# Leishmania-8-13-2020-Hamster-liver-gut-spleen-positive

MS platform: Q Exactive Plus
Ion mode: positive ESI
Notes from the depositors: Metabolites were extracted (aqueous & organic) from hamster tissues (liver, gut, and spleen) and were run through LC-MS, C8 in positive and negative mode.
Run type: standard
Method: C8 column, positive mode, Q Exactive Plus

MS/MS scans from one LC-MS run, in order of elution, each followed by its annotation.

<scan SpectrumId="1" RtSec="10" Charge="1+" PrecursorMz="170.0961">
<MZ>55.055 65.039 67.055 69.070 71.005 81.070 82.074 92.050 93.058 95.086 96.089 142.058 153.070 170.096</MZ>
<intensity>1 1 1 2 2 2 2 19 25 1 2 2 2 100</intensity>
<assignment>"C4H7+ (loss of C8H5N)" "C5H5+ (loss of C7H7N)" "C5H7+ (loss of C7H5N)" "" "" "C6H9+ (loss of C6H3N)" "" "C6H6N+ (loss of C6H6)" "C6H7N+•" "" "" "" "C12H9+ (loss of NH3)" "precursor"</assignment>
</scan>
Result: Ion formula C12H12N+; adduct and structure open.

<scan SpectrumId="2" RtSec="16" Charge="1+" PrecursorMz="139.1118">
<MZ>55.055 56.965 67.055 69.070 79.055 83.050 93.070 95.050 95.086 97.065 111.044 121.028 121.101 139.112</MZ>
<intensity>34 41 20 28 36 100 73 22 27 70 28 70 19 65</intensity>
<assignment>"C4H7+ (loss of C5H8O)" "" "C5H7+ (loss of C4H8O)" "C5H9+ (loss of C4H6O)" "C6H7+ (loss of C3H8O)" "C5H7O+ (loss of C4H8)" "C7H9+ (loss of C2H6O)" "C6H7O+ (loss of C3H8)" "C7H11+ (loss of C2H4O)" "C6H9O+ (loss of C3H6)" "" "" "C9H13+ (loss of H2O)" "precursor"</assignment>
</scan>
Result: Ion formula C9H15O+; adduct and structure open.

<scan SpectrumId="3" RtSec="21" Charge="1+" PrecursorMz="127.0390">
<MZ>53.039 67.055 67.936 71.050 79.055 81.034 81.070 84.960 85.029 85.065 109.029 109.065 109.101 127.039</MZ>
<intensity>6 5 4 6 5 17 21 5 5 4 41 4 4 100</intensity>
<assignment>"C4H5+ (loss of C2H2O3)" "" "" "C4H7O+ (loss of C2O2)" "" "C5H5O+ (loss of CH2O2)" "" "" "C4H5O2+ (loss of C2H2O)" "" "C6H5O2+ (loss of H2O)" "" "" "precursor"</assignment>
</scan>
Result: Ion formula C6H7O3+; adduct and structure open.

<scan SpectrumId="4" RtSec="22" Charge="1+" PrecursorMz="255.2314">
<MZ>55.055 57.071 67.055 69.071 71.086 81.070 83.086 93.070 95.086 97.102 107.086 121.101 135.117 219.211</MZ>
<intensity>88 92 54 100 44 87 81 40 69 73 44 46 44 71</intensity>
<assignment>"C4H7+" "C4H9+ (loss of C12H22O2)" "C5H7+ (loss of C11H24O2)" "C5H9+ (loss of C11H22O2)" "C5H11+ (loss of C11H20O2)" "C6H9+ (loss of C10H22O2)" "C6H11+ (loss of C10H20O2)" "C7H9+ (loss of C9H22O2)" "C7H11+ (loss of C9H20O2)" "C7H13+ (loss of C9H18O2)" "C8H11+ (loss of C8H20O2)" "C9H13+ (loss of C7H18O2)" "C10H15+ (loss of C6H16O2)" "C16H27+ (loss of 2 H2O)"</assignment>
</scan>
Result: Ion formula C16H31O2+; adduct and structure open.

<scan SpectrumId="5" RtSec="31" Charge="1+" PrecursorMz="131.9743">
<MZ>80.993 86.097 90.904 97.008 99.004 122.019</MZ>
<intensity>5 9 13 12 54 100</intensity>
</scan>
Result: No confident match or formula.

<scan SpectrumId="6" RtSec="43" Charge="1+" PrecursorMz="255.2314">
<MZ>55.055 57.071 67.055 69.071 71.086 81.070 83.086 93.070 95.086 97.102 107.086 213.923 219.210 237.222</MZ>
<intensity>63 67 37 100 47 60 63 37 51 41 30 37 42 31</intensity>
<assignment>"C4H7+" "C4H9+ (loss of C12H22O2)" "C5H7+ (loss of C11H24O2)" "C5H9+ (loss of C11H22O2)" "C5H11+ (loss of C11H20O2)" "C6H9+ (loss of C10H22O2)" "C6H11+ (loss of C10H20O2)" "C7H9+ (loss of C9H22O2)" "C7H11+ (loss of C9H20O2)" "C7H13+ (loss of C9H18O2)" "C8H11+ (loss of C8H20O2)" "" "" "C16H29O+ (loss of H2O)"</assignment>
</scan>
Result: Ion formula C16H31O2+; adduct and structure open.

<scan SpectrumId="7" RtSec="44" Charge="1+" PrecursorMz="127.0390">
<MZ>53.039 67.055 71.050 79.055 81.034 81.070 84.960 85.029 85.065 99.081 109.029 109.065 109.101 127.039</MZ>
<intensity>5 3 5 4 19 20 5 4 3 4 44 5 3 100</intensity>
<assignment>"C4H5+ (loss of C2H2O3)" "" "C4H7O+ (loss of C2O2)" "" "C5H5O+ (loss of CH2O2)" "" "" "C4H5O2+ (loss of C2H2O)" "" "" "C6H5O2+ (loss of H2O)" "" "" "precursor"</assignment>
</scan>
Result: Ion formula C6H7O3+; adduct and structure open.

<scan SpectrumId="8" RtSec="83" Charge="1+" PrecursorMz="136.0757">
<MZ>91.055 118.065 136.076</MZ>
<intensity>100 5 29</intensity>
<assignment>"C7H7+ (loss of CH3NO)" "C8H8N+ (loss of H2O)" "precursor"</assignment>
</scan>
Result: Ion formula C8H10NO+; adduct and structure open.

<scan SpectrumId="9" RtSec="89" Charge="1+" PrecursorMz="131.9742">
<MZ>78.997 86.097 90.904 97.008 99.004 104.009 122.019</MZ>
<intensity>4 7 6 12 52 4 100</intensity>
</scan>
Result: No annotation.

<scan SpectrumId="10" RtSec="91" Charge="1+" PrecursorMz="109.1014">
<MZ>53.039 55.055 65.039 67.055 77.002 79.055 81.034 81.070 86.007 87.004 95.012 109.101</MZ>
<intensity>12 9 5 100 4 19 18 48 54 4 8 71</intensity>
<assignment>"C4H5+ (loss of C4H8)" "C4H7+ (loss of C4H6)" "C5H5+ (loss of C3H8)" "C5H7+ (loss of C3H6)" "" "C6H7+ (loss of C2H6)" "" "C6H9+ (loss of C2H4)" "" "" "" "precursor"</assignment>
</scan>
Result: Ion formula C8H13+; adduct and structure open.

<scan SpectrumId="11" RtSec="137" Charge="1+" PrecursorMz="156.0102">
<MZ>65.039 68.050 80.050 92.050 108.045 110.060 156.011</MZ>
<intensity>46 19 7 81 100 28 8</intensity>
<assignment>"C5H5+ (loss of CHNO2S)" "C4H6N+ (loss of C2O2S)" "C5H6N+ (loss of CO2S)" "C6H6N+ (loss of O2S)" "C6H6NO+ (loss of OS)" "" "precursor"</assignment>
</scan>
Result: Ion formula C6H6NO2S+; adduct and structure open.

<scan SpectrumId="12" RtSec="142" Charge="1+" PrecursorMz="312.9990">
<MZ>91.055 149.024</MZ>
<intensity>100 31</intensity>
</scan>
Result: Not annotated.

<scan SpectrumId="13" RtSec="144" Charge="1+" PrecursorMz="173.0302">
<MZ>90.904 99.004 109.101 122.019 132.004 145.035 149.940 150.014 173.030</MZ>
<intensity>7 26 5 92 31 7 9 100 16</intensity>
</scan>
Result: Unassigned.

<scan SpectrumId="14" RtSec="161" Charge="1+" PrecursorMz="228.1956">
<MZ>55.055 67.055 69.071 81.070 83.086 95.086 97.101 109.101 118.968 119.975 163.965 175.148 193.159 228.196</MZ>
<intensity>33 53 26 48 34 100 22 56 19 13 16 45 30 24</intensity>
<assignment>"C4H7+ (loss of C9H19NO2)" "C5H7+ (loss of C8H19NO2)" "C5H9+ (loss of C8H17NO2)" "C6H9+ (loss of C7H17NO2)" "C6H11+ (loss of C7H15NO2)" "C7H11+ (loss of C6H15NO2)" "C7H13+ (loss of C6H13NO2)" "C8H13+ (loss of C5H13NO2)" "" "" "" "C13H19+ (loss of 2 H2O + NH3)" "C13H21O+ (loss of H2O + NH3)" "precursor"</assignment>
</scan>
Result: Ion formula C13H26NO2+; adduct and structure open.

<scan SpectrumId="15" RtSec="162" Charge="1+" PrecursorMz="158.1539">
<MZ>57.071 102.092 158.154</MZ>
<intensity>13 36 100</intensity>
<assignment>"C4H9+ (loss of C5H11NO)" "C5H12NO+ (loss of C4H8)" "precursor"</assignment>
</scan>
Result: C9H20NO+; most likely C9H19NO as [M+H]+. No structure assigned.

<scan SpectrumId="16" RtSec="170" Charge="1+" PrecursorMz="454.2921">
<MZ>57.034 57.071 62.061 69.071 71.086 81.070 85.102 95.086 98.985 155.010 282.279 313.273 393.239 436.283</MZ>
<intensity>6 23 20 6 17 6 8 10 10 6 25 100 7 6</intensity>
<assignment>"C3H5O+" "C4H9+" "C2H8NO+" "C5H9+" "C5H11+" "C6H9+" "C6H13+" "C7H11+" "H4O4P+" "C3H8O5P+" "C18H36NO+ (loss of C3H9O6P)" "" "" "C21H43NO6P+ (loss of H2O)"</assignment>
</scan>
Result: Fragments are those of a lysophosphatidylethanolamine. Mass fits LPE 16:0, C21H44NO7P, as [M+H]+. The spectrum gives chain length, not branching or attachment site.

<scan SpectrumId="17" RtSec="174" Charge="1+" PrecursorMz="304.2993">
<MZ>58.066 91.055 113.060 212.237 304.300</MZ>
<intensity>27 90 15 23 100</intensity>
<assignment>"C3H8N+" "C7H7+" "" "C14H30N+ (loss of C7H8)" "precursor"</assignment>
</scan>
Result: [M]+ of C21H38N: Benzododecinium, CCCCCCCCCCCC[N+](C)(C)Cc1ccccc1, or an isomer much like it. Likely class: Benzene and substituted derivatives.
Possible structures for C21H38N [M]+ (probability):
- Benzododecinium, CCCCCCCCCCCC[N+](C)(C)Cc1ccccc1 (96%)
- none of these (4%)

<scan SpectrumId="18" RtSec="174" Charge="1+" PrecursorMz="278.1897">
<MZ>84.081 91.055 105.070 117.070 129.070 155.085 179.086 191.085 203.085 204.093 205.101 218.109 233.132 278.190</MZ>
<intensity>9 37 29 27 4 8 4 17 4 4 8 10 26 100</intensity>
<assignment>"C5H10N+ (loss of C15H14)" "C7H7+ benzyl/tropylium" "C8H9+ (loss of C12H15N)" "C9H9+ (loss of C11H15N)" "C10H9+ (loss of C10H15N)" "C12H11+ (loss of C8H13N)" "C14H11+ (loss of C6H13N)" "C15H11+ (loss of C5H13N)" "" "C16H12+•" "C16H13+ (loss of C4H11N)" "C17H14+•" "C18H17+ (loss of C2H7N)" "precursor"</assignment>
</scan>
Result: [M+H]+, C20H23N, CN(C)CCC=C1c2ccccc2CCc2ccccc21, Amitriptyline [level 2]

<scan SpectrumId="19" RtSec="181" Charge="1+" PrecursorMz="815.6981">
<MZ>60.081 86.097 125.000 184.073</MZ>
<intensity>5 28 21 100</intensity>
<assignment>"C3H10N+" "C5H12N+" "C2H6O4P+" "C5H15NO4P+"</assignment>
</scan>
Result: sphingomyelin; SM 42:1;O2; C47H95N2O6P; [M+H]+.

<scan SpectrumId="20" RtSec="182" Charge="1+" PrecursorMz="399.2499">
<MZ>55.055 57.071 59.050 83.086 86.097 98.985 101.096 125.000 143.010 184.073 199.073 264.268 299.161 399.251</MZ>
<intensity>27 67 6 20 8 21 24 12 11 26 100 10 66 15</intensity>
<assignment>"C4H7+" "C4H9+" "C3H7O+" "C6H11+" "" "H4O4P+" "C6H13O+" "C2H6O4P+" "C2H8O5P+" "" "C6H16O5P+" "" "" "precursor"</assignment>
</scan>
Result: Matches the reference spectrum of Tri(butoxyethyl)phosphate. Formula C18H39O7P, ion [M+H]+, structure CCCCOCCOP(=O)(OCCOCCCC)OCCOCCCC. Stereochemistry is not determined.

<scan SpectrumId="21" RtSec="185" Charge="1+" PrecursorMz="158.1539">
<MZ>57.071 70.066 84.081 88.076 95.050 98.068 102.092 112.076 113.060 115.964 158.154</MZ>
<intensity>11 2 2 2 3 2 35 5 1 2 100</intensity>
<assignment>"C4H9+ (loss of C5H11NO)" "C4H8N+ (loss of C5H12O)" "C5H10N+ (loss of C4H10O)" "C4H10NO+ (loss of C5H10)" "" "" "C5H12NO+ (loss of C4H8)" "" "" "" "precursor"</assignment>
</scan>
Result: C9H20NO+; most likely C9H19NO as [M+H]+. No structure assigned.
Possible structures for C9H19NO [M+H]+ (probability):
- N,N-dibutylformamide, CCCCN(C=O)CCCC (12%)
- N-(2-methylpropyl)pentanamide, CCCCC(=O)NCC(C)C (4%)
- none of these (84%)

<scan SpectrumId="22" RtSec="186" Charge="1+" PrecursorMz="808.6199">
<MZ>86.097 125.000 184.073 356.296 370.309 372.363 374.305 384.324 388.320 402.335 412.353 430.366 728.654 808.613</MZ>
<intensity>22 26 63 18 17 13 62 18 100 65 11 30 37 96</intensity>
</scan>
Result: No confident match or formula.

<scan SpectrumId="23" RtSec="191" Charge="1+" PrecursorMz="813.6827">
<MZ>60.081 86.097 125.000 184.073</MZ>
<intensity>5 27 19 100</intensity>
<assignment>"C3H10N+" "C5H12N+" "C2H6O4P+" "C5H15NO4P+"</assignment>
</scan>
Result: Fragments are those of a sphingomyelin. Mass fits SM 42:2;O2, C47H93N2O6P, as [M+H]+.

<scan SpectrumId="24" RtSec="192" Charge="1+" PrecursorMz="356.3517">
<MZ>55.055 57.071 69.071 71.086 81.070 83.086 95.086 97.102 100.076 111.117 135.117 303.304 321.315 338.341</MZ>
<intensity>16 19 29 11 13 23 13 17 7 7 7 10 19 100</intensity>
<assignment>"C4H7+" "C4H9+" "C5H9+" "C5H11+" "C6H9+" "C6H11+" "C7H11+" "C7H13+" "C5H10NO+" "C8H15+" "C10H15+" "" "" "C22H44NO+ (loss of H2O)"</assignment>
</scan>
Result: Ion formula C22H46NO2+; adduct and structure open.

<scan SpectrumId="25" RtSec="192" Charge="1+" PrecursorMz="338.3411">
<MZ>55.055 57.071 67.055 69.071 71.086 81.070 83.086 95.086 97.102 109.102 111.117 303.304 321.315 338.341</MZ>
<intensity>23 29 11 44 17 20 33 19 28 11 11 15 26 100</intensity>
<assignment>"C4H7+" "C4H9+" "C5H7+" "C5H9+" "C5H11+" "C6H9+" "C6H11+" "C7H11+" "C7H13+" "C8H13+" "C8H15+" "C22H39+ (loss of H2O + NH3)" "" "precursor"</assignment>
</scan>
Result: Ion formula C22H44NO+; adduct and structure open. Likely class: Fatty Acyls.

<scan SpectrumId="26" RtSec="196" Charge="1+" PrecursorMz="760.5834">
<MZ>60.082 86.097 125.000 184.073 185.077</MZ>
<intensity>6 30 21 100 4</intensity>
<assignment>"C3H10N+" "C5H12N+" "C2H6O4P+" "C5H15NO4P+" ""</assignment>
</scan>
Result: Fragments are those of a phosphatidylcholine. Mass fits PC 34:1, C42H82NO8P, as [M+H]+.

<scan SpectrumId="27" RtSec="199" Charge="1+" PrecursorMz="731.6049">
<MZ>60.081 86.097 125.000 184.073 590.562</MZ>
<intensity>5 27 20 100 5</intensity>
<assignment>"C3H10N+" "C5H12N+" "C2H6O4P+" "C5H15NO4P+" ""</assignment>
</scan>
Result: sphingomyelin; SM 36:1;O2; C41H83N2O6P; [M+H]+.

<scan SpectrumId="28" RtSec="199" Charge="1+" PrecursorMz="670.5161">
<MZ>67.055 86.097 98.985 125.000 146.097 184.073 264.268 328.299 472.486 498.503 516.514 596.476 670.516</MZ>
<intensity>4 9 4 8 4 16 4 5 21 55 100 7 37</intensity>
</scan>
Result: Unknown.

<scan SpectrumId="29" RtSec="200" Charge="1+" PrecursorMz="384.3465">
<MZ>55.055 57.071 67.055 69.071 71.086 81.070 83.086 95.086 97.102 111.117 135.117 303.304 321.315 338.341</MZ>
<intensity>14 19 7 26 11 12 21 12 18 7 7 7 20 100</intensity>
<assignment>"C4H7+" "C4H9+" "C5H7+" "C5H9+" "C5H11+" "C6H9+" "C6H11+" "C7H11+" "C7H13+" "C8H15+" "C10H15+" "" "C22H41O+ (loss of CH5NO2)" "C22H44NO+ (loss of CH2O2)"</assignment>
</scan>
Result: C23H46NO3+; most likely C23H45NO3 as [M+H]+. No structure assigned. Likely class: Fatty Acyls.

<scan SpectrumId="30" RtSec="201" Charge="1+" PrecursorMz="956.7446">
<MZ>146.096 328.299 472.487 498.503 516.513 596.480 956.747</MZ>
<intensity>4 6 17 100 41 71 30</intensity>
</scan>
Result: Not annotated.

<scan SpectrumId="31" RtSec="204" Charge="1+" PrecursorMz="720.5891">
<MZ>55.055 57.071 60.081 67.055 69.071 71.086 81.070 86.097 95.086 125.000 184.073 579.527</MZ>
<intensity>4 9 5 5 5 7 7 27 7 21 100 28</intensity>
<assignment>"C4H7+" "C4H9+" "C3H10N+" "C5H7+" "C5H9+" "C5H11+" "C6H9+" "C5H12N+" "C7H11+" "C2H6O4P+" "C5H15NO4P+" ""</assignment>
</scan>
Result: ether phosphatidylcholine; PC O-32:0; C40H82NO7P; [M+H]+.

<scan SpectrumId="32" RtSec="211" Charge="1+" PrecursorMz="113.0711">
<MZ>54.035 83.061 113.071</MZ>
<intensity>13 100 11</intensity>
<assignment>"C3H4N+ (loss of C2H5NO)" "C4H7N2+ (loss of CH2O)" "precursor"</assignment>
</scan>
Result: Ion formula C5H9N2O+; adduct and structure open.
Possible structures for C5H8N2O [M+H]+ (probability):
- 2H-pyrimidin-1-ylmethanol, OCN1C=CC=NC1 (24%)
- N#CCCN1COC1 (in silico) (3%)
- none of these (73%)

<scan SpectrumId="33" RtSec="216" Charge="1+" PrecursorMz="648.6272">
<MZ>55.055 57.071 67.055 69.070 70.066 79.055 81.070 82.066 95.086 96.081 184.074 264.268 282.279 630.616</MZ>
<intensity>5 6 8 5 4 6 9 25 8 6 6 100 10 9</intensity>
<assignment>"C4H7+" "C4H9+" "C5H7+" "C5H9+" "C4H8N+" "C6H7+" "C6H9+" "C5H8N+" "C7H11+" "C6H10N+" "" "C18H34N+" "" ""</assignment>
</scan>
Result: ceramide; Cer 18:1;O2/24:1; C42H81NO3; [M+H]+.
